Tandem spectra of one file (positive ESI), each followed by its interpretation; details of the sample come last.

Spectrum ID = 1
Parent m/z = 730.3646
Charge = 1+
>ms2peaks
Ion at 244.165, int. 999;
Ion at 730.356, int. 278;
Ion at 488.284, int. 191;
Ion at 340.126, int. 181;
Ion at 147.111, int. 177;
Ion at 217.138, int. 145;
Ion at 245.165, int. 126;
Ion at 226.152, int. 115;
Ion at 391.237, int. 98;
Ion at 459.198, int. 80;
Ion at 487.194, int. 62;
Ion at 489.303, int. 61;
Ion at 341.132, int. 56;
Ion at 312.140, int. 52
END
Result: Likely formula C35H51N7O8S ([M+H]+, ion C35H52N7O8S+). Elutes at 5.3 min.
Candidates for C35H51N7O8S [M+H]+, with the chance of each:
CSCCC(NC(=O)C1CCC(=O)N1)C(=O)N1CCCC1C(=O)NC(Cc1ccccc1)C(=O)N1CCCC1C(=O)NC(CCCCN)C(=O)O (in silico) 0.23
not listed 0.77

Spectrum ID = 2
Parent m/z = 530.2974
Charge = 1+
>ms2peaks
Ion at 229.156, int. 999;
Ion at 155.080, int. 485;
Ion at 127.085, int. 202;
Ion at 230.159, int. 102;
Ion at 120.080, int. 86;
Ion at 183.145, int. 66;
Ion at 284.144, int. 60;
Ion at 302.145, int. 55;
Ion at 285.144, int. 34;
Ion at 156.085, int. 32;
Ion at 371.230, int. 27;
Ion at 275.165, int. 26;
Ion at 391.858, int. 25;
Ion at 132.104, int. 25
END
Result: Likely formula C27H39N5O6 ([M+H]+, ion C27H40N5O6+). Likely class: Polypeptides. Elutes at 5.8 min.
Candidates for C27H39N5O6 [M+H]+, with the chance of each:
CCC(C)C(NC(=O)C1CCCN1C(=O)C(Cc1ccccc1)NC(=O)C1CCCN1C(=O)CN)C(=O)O 0.49
CC(C)CC(NC(=O)C1CCCN1C(=O)C(Cc1ccccc1)NC(=O)C1CCCN1C(=O)CN)C(=O)O 0.21
not listed 0.30

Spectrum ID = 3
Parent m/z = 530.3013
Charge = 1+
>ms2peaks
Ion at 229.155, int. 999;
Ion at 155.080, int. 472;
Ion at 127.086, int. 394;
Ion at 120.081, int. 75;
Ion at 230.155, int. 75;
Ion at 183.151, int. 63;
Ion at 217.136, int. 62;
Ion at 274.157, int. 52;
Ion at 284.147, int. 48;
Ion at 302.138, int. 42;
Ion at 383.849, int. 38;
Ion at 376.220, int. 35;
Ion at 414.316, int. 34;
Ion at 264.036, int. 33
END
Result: Likely formula C27H39N5O6 ([M+H]+, ion C27H40N5O6+). Likely class: Polypeptides. Elutes at 5.8 min.
Candidates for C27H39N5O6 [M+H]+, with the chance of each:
CCC(C)C(NC(=O)C1CCCN1C(=O)C(Cc1ccccc1)NC(=O)C1CCCN1C(=O)CN)C(=O)O 0.49
CC(C)CC(NC(=O)C1CCCN1C(=O)C(Cc1ccccc1)NC(=O)C1CCCN1C(=O)CN)C(=O)O 0.21
not listed 0.30

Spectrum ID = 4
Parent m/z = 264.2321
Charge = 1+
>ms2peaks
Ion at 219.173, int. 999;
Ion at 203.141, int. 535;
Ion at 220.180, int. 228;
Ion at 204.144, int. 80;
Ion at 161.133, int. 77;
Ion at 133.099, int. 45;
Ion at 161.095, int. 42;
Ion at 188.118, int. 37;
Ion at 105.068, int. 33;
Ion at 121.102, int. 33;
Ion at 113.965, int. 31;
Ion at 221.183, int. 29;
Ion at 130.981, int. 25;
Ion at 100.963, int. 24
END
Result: Ion formula C17H30NO+; adduct and structure open. Likely class: Benzene and substituted derivatives. Elutes at 7.4 min.

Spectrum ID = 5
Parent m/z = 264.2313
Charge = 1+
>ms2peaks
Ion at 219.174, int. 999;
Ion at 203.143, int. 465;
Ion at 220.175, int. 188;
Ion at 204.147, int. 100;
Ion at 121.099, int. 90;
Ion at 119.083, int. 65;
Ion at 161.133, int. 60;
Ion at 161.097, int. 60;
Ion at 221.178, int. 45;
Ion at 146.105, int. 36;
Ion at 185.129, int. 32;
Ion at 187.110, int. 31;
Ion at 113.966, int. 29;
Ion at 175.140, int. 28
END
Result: Ion formula C17H30NO+; adduct and structure open. Likely class: Benzene and substituted derivatives. Elutes at 7.5 min.

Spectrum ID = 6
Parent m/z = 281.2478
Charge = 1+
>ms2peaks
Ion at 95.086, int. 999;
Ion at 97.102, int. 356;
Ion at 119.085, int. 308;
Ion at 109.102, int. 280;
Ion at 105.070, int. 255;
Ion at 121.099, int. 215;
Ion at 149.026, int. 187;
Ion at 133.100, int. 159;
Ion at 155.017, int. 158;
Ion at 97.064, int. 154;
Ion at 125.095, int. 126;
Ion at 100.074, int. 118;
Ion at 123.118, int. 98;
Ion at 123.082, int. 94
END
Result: Ion formula C18H33O2+; adduct and structure open. Elutes at 11.1 min.

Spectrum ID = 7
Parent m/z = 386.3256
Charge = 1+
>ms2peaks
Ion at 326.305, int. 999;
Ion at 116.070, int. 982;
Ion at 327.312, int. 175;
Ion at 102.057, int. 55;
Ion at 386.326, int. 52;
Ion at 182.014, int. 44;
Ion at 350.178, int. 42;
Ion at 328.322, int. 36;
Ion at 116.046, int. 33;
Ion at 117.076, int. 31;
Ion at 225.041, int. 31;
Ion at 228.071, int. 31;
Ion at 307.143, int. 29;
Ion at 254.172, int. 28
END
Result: Ion formula C22H44NO4+; adduct and structure open. Elutes at 11.6 min.

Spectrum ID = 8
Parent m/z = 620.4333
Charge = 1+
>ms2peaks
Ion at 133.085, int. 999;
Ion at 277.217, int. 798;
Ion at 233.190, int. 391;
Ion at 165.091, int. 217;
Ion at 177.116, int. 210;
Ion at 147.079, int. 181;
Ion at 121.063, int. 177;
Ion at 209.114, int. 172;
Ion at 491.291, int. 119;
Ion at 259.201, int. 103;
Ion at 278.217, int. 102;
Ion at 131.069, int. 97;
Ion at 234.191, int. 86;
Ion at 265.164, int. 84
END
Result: Ion formula C32H62NO10+; adduct and structure open. Likely class: Benzene and substituted derivatives. Elutes at 11.8 min.

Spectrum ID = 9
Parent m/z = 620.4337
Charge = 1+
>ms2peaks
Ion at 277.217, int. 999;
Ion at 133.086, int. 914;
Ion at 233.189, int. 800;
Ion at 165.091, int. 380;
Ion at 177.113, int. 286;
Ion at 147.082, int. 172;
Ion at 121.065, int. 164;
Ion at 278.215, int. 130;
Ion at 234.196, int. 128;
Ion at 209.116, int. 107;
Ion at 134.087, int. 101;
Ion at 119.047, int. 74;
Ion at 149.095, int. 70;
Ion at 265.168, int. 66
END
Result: Likely formula C32H58O10 ([M+NH4]+, ion C32H62NO10+). Likely class: Benzene and substituted derivatives. Elutes at 11.8 min.
Candidates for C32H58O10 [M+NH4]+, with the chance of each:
Igepal CA, CC(C)(C)CC(C)(C)c1ccc(OCCOCCOCCOCCOCCOCCOCCOCCOCCO)cc1 0.44
CCCCCCCCc1ccc(OCCOCCOCCOCCOCCOCCOCCOCCOCCO)cc1 0.14
not listed 0.42

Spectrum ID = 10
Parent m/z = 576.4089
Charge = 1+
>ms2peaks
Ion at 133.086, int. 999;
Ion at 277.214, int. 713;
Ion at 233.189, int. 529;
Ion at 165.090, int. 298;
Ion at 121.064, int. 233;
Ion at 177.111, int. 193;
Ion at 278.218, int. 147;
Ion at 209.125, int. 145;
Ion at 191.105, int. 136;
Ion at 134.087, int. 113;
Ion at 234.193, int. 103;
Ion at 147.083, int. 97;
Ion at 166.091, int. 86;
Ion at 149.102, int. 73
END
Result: Likely formula C30H54O9 ([M+NH4]+, ion C30H58NO9+). Elutes at 11.8 min.
Candidates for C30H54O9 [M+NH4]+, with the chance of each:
Anapoe-X-114, CC(C)(C)CC(C)(C)c1ccc(OCCOCCOCCOCCOCCOCCOCCOCCO)cc1 0.47
CCCCCCCCc1ccc(OCCOCCOCCOCCOCCOCCOCCOCCO)cc1 0.08
not listed 0.45

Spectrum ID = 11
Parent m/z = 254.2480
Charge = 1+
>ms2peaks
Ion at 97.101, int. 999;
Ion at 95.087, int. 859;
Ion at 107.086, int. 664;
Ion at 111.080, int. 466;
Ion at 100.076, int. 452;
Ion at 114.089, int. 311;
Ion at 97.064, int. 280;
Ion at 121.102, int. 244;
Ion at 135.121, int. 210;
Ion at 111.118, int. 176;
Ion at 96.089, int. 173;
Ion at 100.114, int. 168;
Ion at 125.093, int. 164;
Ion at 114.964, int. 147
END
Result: Ion formula C16H32NO+; adduct and structure open. Elutes at 12.6 min.

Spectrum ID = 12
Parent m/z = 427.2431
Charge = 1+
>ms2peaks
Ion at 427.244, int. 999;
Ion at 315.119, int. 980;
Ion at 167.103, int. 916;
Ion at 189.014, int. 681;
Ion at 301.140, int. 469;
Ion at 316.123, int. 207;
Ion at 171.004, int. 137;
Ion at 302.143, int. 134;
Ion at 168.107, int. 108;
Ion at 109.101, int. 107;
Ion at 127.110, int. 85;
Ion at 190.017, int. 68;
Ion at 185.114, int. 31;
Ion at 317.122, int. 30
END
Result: Likely formula C24H36O5 ([M+Na]+, ion C24H36NaO5+). Likely class: Benzene and substituted derivatives. Elutes at 13.6 min.
Candidates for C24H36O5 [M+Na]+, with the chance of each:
CCCCC(CC)COC(=O)c1ccccc1C(=O)OCC(CC)CCC(C)=O (in silico) 0.08
2-O-octanoyl 1-O-octyl benzene-1,2-dicarboxylate, CCCCCCCCOC(=O)c1ccccc1C(=O)OC(=O)CCCCCCC 0.05
not listed 0.87

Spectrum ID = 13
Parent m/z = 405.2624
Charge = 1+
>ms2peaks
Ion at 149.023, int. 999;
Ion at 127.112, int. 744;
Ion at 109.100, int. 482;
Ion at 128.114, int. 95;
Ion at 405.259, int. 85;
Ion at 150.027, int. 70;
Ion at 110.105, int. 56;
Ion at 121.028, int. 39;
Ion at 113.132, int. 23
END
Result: Likely formula C24H36O5 ([M+H]+, ion C24H37O5+). Likely class: Benzene and substituted derivatives. Elutes at 13.6 min.

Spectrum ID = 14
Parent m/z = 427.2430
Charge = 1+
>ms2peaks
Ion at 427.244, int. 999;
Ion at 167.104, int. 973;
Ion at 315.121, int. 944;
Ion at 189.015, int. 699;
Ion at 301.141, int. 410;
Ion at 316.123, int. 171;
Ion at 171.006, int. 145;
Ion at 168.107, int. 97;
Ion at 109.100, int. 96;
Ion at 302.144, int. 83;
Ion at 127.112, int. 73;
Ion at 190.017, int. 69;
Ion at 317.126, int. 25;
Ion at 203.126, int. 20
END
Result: Likely formula C24H36O5 ([M+Na]+, ion C24H36NaO5+). Likely class: Benzene and substituted derivatives. Elutes at 13.6 min.
Candidates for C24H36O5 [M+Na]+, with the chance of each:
CCCCC(CC)COC(=O)c1ccccc1C(=O)OCC(CC)CCC(C)=O (in silico) 0.08
2-O-octanoyl 1-O-octyl benzene-1,2-dicarboxylate, CCCCCCCCOC(=O)c1ccccc1C(=O)OC(=O)CCCCCCC 0.05
not listed 0.87

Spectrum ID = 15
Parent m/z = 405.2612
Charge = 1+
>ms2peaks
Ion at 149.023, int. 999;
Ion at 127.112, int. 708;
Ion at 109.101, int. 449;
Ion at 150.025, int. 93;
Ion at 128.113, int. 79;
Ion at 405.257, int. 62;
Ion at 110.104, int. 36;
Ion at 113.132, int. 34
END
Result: Likely formula C24H36O5 ([M+H]+, ion C24H37O5+). Likely class: Benzene and substituted derivatives. Elutes at 13.6 min.

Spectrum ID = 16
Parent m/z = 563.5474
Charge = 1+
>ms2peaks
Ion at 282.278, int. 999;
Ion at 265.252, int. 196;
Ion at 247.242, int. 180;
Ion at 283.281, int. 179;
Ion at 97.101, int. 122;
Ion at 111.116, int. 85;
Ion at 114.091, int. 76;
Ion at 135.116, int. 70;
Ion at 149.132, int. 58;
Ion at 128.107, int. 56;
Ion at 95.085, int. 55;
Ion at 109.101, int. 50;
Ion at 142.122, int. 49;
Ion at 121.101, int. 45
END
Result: Ion formula C36H71N2O2+; adduct and structure open. Likely class: Fatty Acyls. Elutes at 13.7 min.

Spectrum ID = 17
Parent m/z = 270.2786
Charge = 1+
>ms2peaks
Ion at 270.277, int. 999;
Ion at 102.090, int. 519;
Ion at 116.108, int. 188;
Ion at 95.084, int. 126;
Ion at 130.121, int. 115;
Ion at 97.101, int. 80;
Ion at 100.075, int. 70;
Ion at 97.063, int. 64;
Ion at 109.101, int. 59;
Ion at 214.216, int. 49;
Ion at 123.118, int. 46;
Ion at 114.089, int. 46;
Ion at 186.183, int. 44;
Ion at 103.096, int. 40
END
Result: Likely formula C17H35NO ([M+H]+, ion C17H36NO+). Elutes at 13.8 min.

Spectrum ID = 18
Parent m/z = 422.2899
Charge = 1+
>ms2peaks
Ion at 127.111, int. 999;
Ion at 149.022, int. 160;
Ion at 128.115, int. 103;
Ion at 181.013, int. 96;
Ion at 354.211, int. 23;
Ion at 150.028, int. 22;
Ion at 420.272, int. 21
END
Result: Likely formula C24H36O5 ([M+NH4]+, ion C24H40NO5+). Likely class: Benzene and substituted derivatives. This ion alone may not settle the call. Elutes at 13.9 min.

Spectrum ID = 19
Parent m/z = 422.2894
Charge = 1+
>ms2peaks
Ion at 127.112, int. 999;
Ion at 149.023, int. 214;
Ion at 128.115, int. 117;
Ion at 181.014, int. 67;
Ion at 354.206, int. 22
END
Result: Likely formula C24H36O5 ([M+NH4]+, ion C24H40NO5+). Likely class: Benzene and substituted derivatives. This ion alone may not settle the call. Elutes at 13.9 min.

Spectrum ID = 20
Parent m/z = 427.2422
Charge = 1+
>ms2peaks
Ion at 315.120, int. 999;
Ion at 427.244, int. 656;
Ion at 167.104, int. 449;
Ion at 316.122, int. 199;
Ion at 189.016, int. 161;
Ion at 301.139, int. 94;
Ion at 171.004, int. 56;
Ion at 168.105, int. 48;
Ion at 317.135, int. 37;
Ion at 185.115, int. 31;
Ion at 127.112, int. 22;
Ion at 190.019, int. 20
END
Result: Likely formula C24H36O5 ([M+Na]+, ion C24H36NaO5+). Likely class: Benzene and substituted derivatives. Elutes at 14.0 min.
Candidates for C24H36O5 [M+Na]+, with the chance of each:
CCCCC(CC)COC(=O)c1ccccc1C(=O)OCC(CC)CCC(C)=O (in silico) 0.08
2-O-octanoyl 1-O-octyl benzene-1,2-dicarboxylate, CCCCCCCCOC(=O)c1ccccc1C(=O)OC(=O)CCCCCCC 0.05
not listed 0.87

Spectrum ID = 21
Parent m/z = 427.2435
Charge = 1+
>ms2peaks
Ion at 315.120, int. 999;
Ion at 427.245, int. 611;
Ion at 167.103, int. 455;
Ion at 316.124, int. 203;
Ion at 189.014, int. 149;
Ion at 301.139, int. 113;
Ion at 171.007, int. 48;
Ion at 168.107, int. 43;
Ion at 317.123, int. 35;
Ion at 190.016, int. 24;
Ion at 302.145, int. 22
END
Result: Likely formula C24H36O5 ([M+Na]+, ion C24H36NaO5+). Likely class: Benzene and substituted derivatives. Elutes at 14.0 min.
Candidates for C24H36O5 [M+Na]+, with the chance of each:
CCCCC(CC)COC(=O)c1ccccc1C(=O)OCC(CC)CCC(C)=O (in silico) 0.08
2-O-octanoyl 1-O-octyl benzene-1,2-dicarboxylate, CCCCCCCCOC(=O)c1ccccc1C(=O)OC(=O)CCCCCCC 0.05
not listed 0.87

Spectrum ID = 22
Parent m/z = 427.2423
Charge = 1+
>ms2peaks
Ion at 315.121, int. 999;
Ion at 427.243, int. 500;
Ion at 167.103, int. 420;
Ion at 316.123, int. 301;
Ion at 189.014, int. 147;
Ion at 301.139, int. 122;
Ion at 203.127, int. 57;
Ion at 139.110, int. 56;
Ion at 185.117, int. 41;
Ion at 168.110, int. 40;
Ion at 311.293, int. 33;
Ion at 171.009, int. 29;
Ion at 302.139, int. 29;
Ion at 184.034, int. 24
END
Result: Likely formula C24H36O5 ([M+Na]+, ion C24H36NaO5+). Likely class: Benzene and substituted derivatives. Elutes at 14.1 min.
Candidates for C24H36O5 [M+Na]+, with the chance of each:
CCCCC(CC)COC(=O)c1ccccc1C(=O)OCC(CC)CCC(C)=O (in silico) 0.08
2-O-octanoyl 1-O-octyl benzene-1,2-dicarboxylate, CCCCCCCCOC(=O)c1ccccc1C(=O)OC(=O)CCCCCCC 0.05
not listed 0.87

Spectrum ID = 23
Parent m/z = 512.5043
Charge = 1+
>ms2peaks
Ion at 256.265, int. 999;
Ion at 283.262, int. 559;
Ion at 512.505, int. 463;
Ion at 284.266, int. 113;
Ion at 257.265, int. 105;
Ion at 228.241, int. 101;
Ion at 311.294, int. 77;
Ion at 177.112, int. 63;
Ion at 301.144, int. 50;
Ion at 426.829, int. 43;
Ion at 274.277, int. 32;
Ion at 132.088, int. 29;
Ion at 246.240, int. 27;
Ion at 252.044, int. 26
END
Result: Ion formula C32H66NO3+; adduct and structure open. Elutes at 14.2 min.

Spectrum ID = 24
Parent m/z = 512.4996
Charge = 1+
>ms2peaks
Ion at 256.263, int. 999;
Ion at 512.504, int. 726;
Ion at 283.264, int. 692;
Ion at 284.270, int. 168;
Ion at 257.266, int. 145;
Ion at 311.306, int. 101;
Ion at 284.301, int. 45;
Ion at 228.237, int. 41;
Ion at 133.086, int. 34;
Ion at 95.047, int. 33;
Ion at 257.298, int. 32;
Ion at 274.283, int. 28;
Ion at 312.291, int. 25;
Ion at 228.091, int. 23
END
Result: Ion formula C32H66NO3+; adduct and structure open. Elutes at 14.3 min.

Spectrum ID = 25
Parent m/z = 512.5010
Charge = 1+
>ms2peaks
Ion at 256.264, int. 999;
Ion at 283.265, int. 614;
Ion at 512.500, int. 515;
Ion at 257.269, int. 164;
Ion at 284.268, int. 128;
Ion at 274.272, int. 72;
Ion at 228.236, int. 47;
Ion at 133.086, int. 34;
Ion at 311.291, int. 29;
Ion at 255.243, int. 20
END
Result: Ion formula C32H66NO3+; adduct and structure open. Likely class: Fatty Acyls. Elutes at 14.3 min.

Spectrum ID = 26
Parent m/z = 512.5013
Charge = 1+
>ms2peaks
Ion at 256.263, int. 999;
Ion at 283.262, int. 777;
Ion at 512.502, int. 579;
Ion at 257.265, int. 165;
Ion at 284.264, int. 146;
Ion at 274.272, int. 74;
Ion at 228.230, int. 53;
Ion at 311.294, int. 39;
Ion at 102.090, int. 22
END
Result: Ion formula C32H66NO3+; adduct and structure open. Elutes at 14.3 min.

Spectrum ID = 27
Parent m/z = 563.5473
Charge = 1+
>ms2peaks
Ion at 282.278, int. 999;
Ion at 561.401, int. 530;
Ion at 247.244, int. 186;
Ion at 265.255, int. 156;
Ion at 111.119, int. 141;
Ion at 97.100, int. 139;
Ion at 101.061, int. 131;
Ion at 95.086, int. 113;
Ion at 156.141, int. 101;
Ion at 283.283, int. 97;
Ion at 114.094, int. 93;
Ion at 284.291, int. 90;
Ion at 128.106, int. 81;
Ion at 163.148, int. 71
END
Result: Ion formula C36H71N2O2+; adduct and structure open. Likely class: Fatty Acyls. Elutes at 14.3 min.

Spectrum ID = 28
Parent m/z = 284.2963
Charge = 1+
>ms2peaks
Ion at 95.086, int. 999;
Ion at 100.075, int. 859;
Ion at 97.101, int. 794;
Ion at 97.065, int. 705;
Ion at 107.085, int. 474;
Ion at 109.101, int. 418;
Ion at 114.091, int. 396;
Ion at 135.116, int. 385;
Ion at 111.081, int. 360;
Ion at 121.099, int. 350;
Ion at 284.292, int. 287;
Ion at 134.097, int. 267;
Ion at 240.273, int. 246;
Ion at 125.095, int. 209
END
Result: Likely formula C18H37NO ([M+H]+, ion C18H38NO+). Elutes at 14.3 min.

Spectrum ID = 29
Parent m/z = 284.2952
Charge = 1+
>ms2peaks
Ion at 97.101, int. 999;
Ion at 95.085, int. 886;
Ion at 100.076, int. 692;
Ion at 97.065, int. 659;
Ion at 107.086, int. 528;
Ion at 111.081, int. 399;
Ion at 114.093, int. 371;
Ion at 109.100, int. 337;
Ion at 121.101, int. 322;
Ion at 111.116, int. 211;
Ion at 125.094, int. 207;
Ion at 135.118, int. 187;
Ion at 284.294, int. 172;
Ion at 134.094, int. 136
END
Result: Likely formula C18H37NO ([M+H]+, ion C18H38NO+). Elutes at 14.4 min.

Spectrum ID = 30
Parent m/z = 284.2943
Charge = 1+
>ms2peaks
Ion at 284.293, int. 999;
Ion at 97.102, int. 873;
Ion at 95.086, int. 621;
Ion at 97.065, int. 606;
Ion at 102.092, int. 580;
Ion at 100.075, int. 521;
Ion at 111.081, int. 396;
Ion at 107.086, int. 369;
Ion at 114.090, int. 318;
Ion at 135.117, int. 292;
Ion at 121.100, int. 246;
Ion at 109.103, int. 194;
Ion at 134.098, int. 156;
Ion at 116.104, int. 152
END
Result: Likely formula C18H37NO ([M+H]+, ion C18H38NO+). Elutes at 14.4 min.

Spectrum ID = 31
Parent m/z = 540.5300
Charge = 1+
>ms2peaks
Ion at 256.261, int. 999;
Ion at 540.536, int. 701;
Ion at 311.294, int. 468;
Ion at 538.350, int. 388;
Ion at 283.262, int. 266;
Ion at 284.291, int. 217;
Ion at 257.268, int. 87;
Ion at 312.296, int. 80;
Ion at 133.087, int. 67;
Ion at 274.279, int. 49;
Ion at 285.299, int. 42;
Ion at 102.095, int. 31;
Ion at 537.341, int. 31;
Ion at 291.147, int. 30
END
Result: Ion formula C34H70NO3+; adduct and structure open. Elutes at 14.6 min.

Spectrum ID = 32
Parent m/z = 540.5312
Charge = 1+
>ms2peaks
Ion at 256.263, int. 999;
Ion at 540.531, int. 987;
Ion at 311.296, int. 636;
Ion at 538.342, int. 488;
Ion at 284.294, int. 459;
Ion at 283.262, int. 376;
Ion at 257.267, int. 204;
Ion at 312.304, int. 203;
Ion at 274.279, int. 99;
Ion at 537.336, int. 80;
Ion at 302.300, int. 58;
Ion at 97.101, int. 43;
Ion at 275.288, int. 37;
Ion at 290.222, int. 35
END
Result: Ion formula C34H70NO3+; adduct and structure open. Elutes at 14.7 min.

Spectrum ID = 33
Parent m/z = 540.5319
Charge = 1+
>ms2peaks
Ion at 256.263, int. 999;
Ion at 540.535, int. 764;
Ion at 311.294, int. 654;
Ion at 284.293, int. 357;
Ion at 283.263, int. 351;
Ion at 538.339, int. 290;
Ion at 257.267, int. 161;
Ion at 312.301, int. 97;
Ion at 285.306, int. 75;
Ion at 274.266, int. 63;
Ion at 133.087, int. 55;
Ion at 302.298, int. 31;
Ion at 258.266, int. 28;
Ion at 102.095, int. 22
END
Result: Ion formula C34H70NO3+; adduct and structure open. Elutes at 14.7 min.

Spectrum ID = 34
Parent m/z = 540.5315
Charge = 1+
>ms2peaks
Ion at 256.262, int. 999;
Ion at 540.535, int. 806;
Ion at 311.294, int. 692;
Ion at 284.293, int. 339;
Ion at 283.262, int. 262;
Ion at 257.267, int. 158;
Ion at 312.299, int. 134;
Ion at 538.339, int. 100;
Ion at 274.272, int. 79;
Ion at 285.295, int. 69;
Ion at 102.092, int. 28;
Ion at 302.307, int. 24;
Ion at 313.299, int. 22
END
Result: Ion formula C34H70NO3+; adduct and structure open. Elutes at 14.7 min.

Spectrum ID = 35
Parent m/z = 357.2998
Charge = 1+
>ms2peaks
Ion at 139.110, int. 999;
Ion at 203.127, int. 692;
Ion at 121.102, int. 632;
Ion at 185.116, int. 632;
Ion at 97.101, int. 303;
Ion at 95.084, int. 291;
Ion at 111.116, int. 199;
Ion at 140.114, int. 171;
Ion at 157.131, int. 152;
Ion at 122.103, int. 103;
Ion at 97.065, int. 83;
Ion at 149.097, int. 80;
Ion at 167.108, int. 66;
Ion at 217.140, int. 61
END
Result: Likely formula C21H40O4 ([M+H]+, ion C21H41O4+). Likely class: Fatty Acyls. Elutes at 14.9 min.

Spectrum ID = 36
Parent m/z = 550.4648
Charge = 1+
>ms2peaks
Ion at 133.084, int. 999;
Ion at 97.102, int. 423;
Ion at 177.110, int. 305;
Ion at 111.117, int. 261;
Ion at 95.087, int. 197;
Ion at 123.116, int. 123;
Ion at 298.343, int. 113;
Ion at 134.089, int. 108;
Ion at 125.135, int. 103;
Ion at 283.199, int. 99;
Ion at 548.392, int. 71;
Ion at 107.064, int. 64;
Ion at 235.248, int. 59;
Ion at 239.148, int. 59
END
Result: Likely formula C30H60O7 ([M+NH4]+, ion C30H64NO7+). Likely class: Organooxygen compounds. Elutes at 15.1 min.
Candidates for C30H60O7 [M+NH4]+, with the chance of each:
CCCCCCCCC=CCCCCCCCCOCCOCCOCCOCCOCCOCCO 0.48
not listed 0.52

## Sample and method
Instrument: compact
Sample metadata: method: LC-MS/MS, Bruker compact; run type: blank
Study: 20200304 WT laeA P.solitum extracts
